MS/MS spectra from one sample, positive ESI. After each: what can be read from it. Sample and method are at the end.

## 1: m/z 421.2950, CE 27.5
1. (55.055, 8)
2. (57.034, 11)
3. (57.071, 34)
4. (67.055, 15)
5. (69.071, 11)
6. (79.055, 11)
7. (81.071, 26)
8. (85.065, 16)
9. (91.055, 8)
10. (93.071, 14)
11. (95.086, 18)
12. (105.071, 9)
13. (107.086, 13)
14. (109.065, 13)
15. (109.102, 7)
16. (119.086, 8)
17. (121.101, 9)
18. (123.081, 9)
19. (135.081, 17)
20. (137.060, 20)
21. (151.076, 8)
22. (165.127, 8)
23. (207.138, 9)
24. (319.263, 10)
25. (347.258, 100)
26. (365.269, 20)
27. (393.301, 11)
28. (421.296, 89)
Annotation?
Composition C25H41O5+; not identified further.
Peaks:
- 55.055 = C4H7+
- 57.034 = C3H5O+
- 57.071 = C4H9+
- 67.055 = C5H7+
- 69.071 = C5H9+
- 79.055 = C6H7+
- 81.071 = C6H9+
- 85.065 = C5H9O+
- 91.055 = C7H7+
- 93.071 = C7H9+
- 95.086 = C7H11+
- 105.071 = C8H9+
- 107.086 = C8H11+
- 109.065 = C7H9O+
- 109.102 = C8H13+
- 119.086 = C9H11+
- 121.101 = C9H13+
- 123.081 = C8H11O+
- 135.081 = C9H11O+
- 137.060 = C8H9O2+
- 151.076 = C9H11O2+
- 165.127 = C11H17O+
- 207.138 = C13H19O2+
- 347.258 = C22H35O3+ (loss of C3H6O2)
- 365.269 = C22H37O4+ (loss of C3H4O)
- 393.301 = C24H41O4+ (loss of CO)
- 421.296 = C25H41O5+ precursor

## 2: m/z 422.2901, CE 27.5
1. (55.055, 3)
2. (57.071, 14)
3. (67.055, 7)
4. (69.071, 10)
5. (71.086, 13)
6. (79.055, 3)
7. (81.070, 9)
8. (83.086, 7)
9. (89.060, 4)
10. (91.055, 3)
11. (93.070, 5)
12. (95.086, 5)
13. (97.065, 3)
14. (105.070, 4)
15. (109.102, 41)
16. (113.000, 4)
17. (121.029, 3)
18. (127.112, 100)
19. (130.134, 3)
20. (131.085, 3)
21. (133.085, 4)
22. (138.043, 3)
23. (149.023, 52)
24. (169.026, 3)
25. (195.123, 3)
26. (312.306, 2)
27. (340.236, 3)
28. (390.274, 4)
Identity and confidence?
Composition C24H40NO5+; not identified further.
Peaks:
- 57.071 = C4H9+
- 67.055 = C5H7+
- 69.071 = C5H9+
- 71.086 = C5H11+
- 81.070 = C6H9+
- 83.086 = C6H11+
- 93.070 = C7H9+
- 95.086 = C7H11+
- 105.070 = C8H9+
- 109.102 = C8H13+
- 127.112 = C8H15O+
- 149.023 = C8H5O3+
Chance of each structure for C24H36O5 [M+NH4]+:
- CCCCC(CC)COC(=O)c1ccccc1C(=O)OCC(CC)CCC(C)=O (in silico) 0.11
- other 0.89

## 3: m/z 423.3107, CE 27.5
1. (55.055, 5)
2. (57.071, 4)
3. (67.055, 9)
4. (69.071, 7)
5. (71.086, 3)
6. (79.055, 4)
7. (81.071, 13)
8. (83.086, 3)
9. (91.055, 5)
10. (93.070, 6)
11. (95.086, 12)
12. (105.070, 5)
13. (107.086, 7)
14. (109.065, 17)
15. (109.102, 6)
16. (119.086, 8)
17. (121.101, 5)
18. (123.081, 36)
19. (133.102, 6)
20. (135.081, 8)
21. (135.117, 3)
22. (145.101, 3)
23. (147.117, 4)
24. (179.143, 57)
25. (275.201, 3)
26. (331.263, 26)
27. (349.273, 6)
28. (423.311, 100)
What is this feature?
Likely formula C25H42O5 ([M+H]+, ion C25H43O5+).
Peaks:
- 55.055 = C4H7+
- 57.071 = C4H9+
- 67.055 = C5H7+
- 69.071 = C5H9+
- 71.086 = C5H11+
- 79.055 = C6H7+
- 81.071 = C6H9+
- 83.086 = C6H11+
- 91.055 = C7H7+
- 93.070 = C7H9+
- 95.086 = C7H11+
- 105.070 = C8H9+
- 107.086 = C8H11+
- 109.065 = C7H9O+
- 109.102 = C8H13+
- 119.086 = C9H11+
- 121.101 = C9H13+
- 123.081 = C8H11O+
- 133.102 = C10H13+
- 135.081 = C9H11O+
- 135.117 = C10H15+
- 145.101 = C11H13+
- 147.117 = C11H15+
- 179.143 = C12H19O+
- 275.201 = C18H27O2+
- 331.263 = C22H35O2+ (loss of C3H8O3)
- 423.311 = C25H43O5+ precursor
Chance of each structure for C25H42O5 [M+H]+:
- CCCCCc1oc(C=CCCCCCCCCC(=O)OCC(O)CO)c(C)c1C (in silico) 0.16
- other 0.84

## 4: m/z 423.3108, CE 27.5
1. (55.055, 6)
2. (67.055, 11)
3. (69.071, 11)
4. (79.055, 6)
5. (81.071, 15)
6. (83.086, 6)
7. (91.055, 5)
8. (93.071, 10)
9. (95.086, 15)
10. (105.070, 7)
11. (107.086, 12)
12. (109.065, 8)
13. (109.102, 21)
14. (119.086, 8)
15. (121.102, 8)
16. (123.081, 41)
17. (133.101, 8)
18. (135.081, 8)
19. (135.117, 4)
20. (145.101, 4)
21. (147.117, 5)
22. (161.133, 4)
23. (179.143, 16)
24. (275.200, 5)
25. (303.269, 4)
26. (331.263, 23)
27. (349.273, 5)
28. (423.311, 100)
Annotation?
Likely formula C25H42O5 ([M+H]+, ion C25H43O5+).
Peaks:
- 55.055 = C4H7+
- 67.055 = C5H7+
- 69.071 = C5H9+
- 79.055 = C6H7+
- 81.071 = C6H9+
- 83.086 = C6H11+
- 91.055 = C7H7+
- 93.071 = C7H9+
- 95.086 = C7H11+
- 105.070 = C8H9+
- 107.086 = C8H11+
- 109.065 = C7H9O+
- 109.102 = C8H13+
- 119.086 = C9H11+
- 121.102 = C9H13+
- 123.081 = C8H11O+
- 133.101 = C10H13+
- 135.081 = C9H11O+
- 135.117 = C10H15+
- 145.101 = C11H13+
- 147.117 = C11H15+
- 161.133 = C12H17+
- 179.143 = C12H19O+
- 303.269 = C21H35O+
- 331.263 = C22H35O2+ (loss of C3H8O3)
- 423.311 = C25H43O5+ precursor
Chance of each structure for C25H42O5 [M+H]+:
- CCCCCc1oc(C=CCCCCCCCCC(=O)OCC(O)CO)c(C)c1C (in silico) 0.16
- other 0.84

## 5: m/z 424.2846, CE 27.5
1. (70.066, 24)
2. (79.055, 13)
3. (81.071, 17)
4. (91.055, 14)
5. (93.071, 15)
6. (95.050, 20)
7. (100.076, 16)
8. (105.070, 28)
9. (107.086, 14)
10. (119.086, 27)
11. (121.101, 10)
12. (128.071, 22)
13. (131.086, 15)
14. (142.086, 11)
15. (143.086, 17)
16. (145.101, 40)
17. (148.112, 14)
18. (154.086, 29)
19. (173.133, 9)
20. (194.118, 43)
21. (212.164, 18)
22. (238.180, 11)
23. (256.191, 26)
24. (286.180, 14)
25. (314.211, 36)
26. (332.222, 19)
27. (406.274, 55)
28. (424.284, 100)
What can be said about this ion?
Composition C27H38NO3+; not identified further.
Peaks:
- 70.066 = C4H8N+
- 79.055 = C6H7+
- 81.071 = C6H9+
- 91.055 = C7H7+
- 93.071 = C7H9+
- 95.050 = C6H7O+
- 100.076 = C5H10NO+
- 105.070 = C8H9+
- 107.086 = C8H11+
- 119.086 = C9H11+
- 121.101 = C9H13+
- 128.071 = C6H10NO2+
- 131.086 = C10H11+
- 142.086 = C7H12NO2+
- 143.086 = C11H11+
- 145.101 = C11H13+
- 148.112 = C10H14N+
- 154.086 = C8H12NO2+
- 173.133 = C13H17+
- 194.118 = C11H16NO2+
- 212.164 = C12H22NO2+
- 238.180 = C14H24NO2+
- 256.191 = C14H26NO3+
- 406.274 = C27H36NO2+ (loss of H2O)
- 424.284 = C27H38NO3+ precursor

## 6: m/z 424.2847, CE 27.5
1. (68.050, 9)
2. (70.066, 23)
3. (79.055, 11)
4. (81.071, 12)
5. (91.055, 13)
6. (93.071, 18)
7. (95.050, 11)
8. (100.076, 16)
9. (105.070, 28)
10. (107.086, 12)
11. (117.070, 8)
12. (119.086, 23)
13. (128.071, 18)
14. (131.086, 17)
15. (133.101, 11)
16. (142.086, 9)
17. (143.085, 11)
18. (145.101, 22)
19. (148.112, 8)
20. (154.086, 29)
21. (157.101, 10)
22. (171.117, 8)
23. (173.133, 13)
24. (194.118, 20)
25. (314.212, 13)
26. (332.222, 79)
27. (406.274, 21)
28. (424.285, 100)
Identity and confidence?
Composition C27H38NO3+; not identified further.
Peaks:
- 68.050 = C4H6N+
- 70.066 = C4H8N+
- 79.055 = C6H7+
- 81.071 = C6H9+
- 91.055 = C7H7+
- 93.071 = C7H9+
- 95.050 = C6H7O+
- 100.076 = C5H10NO+
- 105.070 = C8H9+
- 107.086 = C8H11+
- 117.070 = C9H9+
- 119.086 = C9H11+
- 128.071 = C6H10NO2+
- 131.086 = C10H11+
- 133.101 = C10H13+
- 142.086 = C7H12NO2+
- 143.085 = C11H11+
- 145.101 = C11H13+
- 148.112 = C10H14N+
- 154.086 = C8H12NO2+
- 157.101 = C12H13+
- 171.117 = C13H15+
- 173.133 = C13H17+
- 194.118 = C11H16NO2+
- 314.212 = C20H28NO2+
- 332.222 = C20H30NO3+ (loss of C7H8)
- 406.274 = C27H36NO2+ (loss of H2O)
- 424.285 = C27H38NO3+ precursor

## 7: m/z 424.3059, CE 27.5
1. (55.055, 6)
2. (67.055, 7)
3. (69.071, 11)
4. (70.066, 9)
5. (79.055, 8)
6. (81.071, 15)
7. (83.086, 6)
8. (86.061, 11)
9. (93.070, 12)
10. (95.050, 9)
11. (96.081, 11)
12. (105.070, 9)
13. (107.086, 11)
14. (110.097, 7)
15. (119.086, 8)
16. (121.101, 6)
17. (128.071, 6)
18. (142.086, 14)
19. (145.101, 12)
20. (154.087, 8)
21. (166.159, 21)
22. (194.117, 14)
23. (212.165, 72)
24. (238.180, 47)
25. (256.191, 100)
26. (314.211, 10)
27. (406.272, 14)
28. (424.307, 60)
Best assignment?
Best ion formula, uncertain: C24H42NO5+.
Peaks:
- 55.055 = C4H7+
- 67.055 = C5H7+
- 69.071 = C5H9+
- 70.066 = C4H8N+
- 79.055 = C6H7+
- 81.071 = C6H9+
- 83.086 = C6H11+
- 86.061 = C4H8NO+
- 93.070 = C7H9+
- 95.050 = C6H7O+
- 96.081 = C6H10N+
- 105.070 = C8H9+
- 107.086 = C8H11+
- 110.097 = C7H12N+
- 119.086 = C9H11+
- 121.101 = C9H13+
- 128.071 = C6H10NO2+
- 142.086 = C7H12NO2+
- 145.101 = C11H13+
- 154.087 = C8H12NO2+
- 166.159 = C11H20N+
- 194.117 = C11H16NO2+
- 212.165 = C12H22NO2+
- 238.180 = C14H24NO2+
- 256.191 = C14H26NO3+
- 406.272 = C24H38O5+•
- 424.307 = C24H42NO5+ precursor

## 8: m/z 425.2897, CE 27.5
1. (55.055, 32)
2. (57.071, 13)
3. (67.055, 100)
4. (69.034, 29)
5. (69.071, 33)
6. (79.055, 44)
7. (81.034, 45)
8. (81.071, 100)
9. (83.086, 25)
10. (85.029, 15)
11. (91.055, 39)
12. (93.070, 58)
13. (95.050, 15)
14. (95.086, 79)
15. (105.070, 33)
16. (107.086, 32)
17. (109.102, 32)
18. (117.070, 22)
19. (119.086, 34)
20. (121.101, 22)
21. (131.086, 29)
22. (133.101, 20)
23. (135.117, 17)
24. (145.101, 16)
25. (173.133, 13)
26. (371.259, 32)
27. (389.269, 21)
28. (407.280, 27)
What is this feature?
Composition C24H41O6+; not identified further.
Peaks:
- 55.055 = C4H7+
- 57.071 = C4H9+
- 67.055 = C5H7+
- 69.034 = C4H5O+
- 69.071 = C5H9+
- 79.055 = C6H7+
- 81.034 = C5H5O+
- 81.071 = C6H9+
- 83.086 = C6H11+
- 85.029 = C4H5O2+
- 91.055 = C7H7+
- 93.070 = C7H9+
- 95.050 = C6H7O+
- 95.086 = C7H11+
- 105.070 = C8H9+
- 107.086 = C8H11+
- 109.102 = C8H13+
- 117.070 = C9H9+
- 119.086 = C9H11+
- 121.101 = C9H13+
- 131.086 = C10H11+
- 133.101 = C10H13+
- 135.117 = C10H15+
- 145.101 = C11H13+
- 173.133 = C13H17+
- 371.259 = C24H35O3+ (loss of 3 H2O)
- 389.269 = C24H37O4+ (loss of 2 H2O)
- 407.280 = C24H39O5+ (loss of H2O)

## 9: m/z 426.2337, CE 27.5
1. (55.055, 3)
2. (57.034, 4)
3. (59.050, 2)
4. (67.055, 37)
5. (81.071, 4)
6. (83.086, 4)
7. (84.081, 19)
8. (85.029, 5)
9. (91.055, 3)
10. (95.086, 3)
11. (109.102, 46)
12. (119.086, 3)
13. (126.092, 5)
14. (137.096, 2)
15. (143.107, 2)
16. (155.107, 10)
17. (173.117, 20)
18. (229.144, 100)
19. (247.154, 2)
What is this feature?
Likely formula C18H32O10 ([M+NH4]+, ion C18H36NO10+).
Peaks:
- 57.034 = C3H5O+
- 67.055 = C5H7+
- 85.029 = C4H5O2+
- 109.102 = C8H13+
- 155.107 = C9H15O2+
- 173.117 = C9H17O3+
- 229.144 = C12H21O4+

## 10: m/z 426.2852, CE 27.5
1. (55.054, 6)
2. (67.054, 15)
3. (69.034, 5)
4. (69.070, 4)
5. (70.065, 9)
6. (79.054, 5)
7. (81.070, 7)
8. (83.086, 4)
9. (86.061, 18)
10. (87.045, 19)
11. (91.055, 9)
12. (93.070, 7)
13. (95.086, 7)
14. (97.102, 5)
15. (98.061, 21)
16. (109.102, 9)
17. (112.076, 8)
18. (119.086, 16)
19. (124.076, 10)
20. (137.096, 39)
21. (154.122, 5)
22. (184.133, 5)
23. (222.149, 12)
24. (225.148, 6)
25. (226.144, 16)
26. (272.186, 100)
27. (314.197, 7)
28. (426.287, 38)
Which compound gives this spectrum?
Composition C23H40NO6+; not identified further.
Peaks:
- 55.054 = C4H7+
- 67.054 = C5H7+
- 69.034 = C4H5O+
- 69.070 = C5H9+
- 70.065 = C4H8N+
- 79.054 = C6H7+
- 81.070 = C6H9+
- 83.086 = C6H11+
- 86.061 = C4H8NO+
- 87.045 = C4H7O2+
- 91.055 = C7H7+
- 93.070 = C7H9+
- 95.086 = C7H11+
- 97.102 = C7H13+
- 98.061 = C5H8NO+
- 109.102 = C8H13+
- 112.076 = C6H10NO+
- 119.086 = C9H11+
- 124.076 = C7H10NO+
- 137.096 = C9H13O+
- 154.122 = C9H16NO+
- 184.133 = C10H18NO2+
- 222.149 = C13H20NO2+
- 225.148 = C13H21O3+
- 226.144 = C12H20NO3+
- 272.186 = C14H26NO4+
- 314.197 = C16H28NO5+
- 426.287 = C23H40NO6+ precursor

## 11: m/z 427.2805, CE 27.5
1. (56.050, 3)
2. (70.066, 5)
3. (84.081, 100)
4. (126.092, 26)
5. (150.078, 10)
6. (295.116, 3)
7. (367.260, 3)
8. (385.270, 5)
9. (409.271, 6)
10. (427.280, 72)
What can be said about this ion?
Formula only (level 4): C22H38N2O6, [M+H]+.
Peaks:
- 70.066 = C4H8N+
- 84.081 = C5H10N+
- 126.092 = C7H12NO+
- 150.078 = C5H12NO4+
- 409.271 = C22H37N2O5+ (loss of H2O)
- 427.280 = C22H39N2O6+ precursor

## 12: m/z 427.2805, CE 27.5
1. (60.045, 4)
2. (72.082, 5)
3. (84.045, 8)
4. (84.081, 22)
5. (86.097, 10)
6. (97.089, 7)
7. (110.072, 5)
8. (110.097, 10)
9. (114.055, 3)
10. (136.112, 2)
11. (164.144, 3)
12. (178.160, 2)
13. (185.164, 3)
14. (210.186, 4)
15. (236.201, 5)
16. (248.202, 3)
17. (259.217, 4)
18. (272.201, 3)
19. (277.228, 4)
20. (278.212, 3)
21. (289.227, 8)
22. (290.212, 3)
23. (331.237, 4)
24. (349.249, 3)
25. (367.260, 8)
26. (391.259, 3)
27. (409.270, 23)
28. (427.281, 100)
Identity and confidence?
Composition C22H39N2O6+; not identified further.
Peaks:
- 60.045 = C2H6NO+
- 72.082 = C4H10N+
- 84.045 = C4H6NO+
- 84.081 = C5H10N+
- 86.097 = C5H12N+
- 110.097 = C7H12N+
- 114.055 = C5H8NO2+
- 136.112 = C9H14N+
- 164.144 = C11H18N+
- 178.160 = C12H20N+
- 185.164 = C10H21N2O+
- 210.186 = C13H24NO+
- 236.201 = C15H26NO+
- 248.202 = C16H26NO+
- 277.228 = C17H29N2O+
- 278.212 = C17H28NO2+
- 289.227 = C18H29N2O+
- 290.212 = C18H28NO2+
- 349.249 = C20H33N2O3+ (loss of C2H6O3)
- 367.260 = C20H35N2O4+ (loss of C2H4O2)
- 409.270 = C22H37N2O5+ (loss of H2O)
- 427.281 = C22H39N2O6+ precursor
Chance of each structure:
- Broussonetine J, CC(=O)N1CCCCC1C(O)C(O)CCCCCCC1C(O)C(O)C(CO)N1C(C)=O as [M+H-H2O]+ 0.30
- CC(=O)N1CCCCC1C(O)C(O)CCCCCCC1C(O)C=C(CO)N1C(C)=O as [M+H]+ (in silico) 0.04
- CC(=O)N1CCCCC1C(O)C(O)CCCCCCC1C(=O)CC(CO)N1C(C)=O as [M+H]+ (in silico) 0.04
- other 0.62

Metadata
Species named by the depositors: Broussonetia papyrifera
Acquired on: Q Exactive
Project: Reference metabolome of Broussonetia papyrifera, several tissues, redundant spectra removed
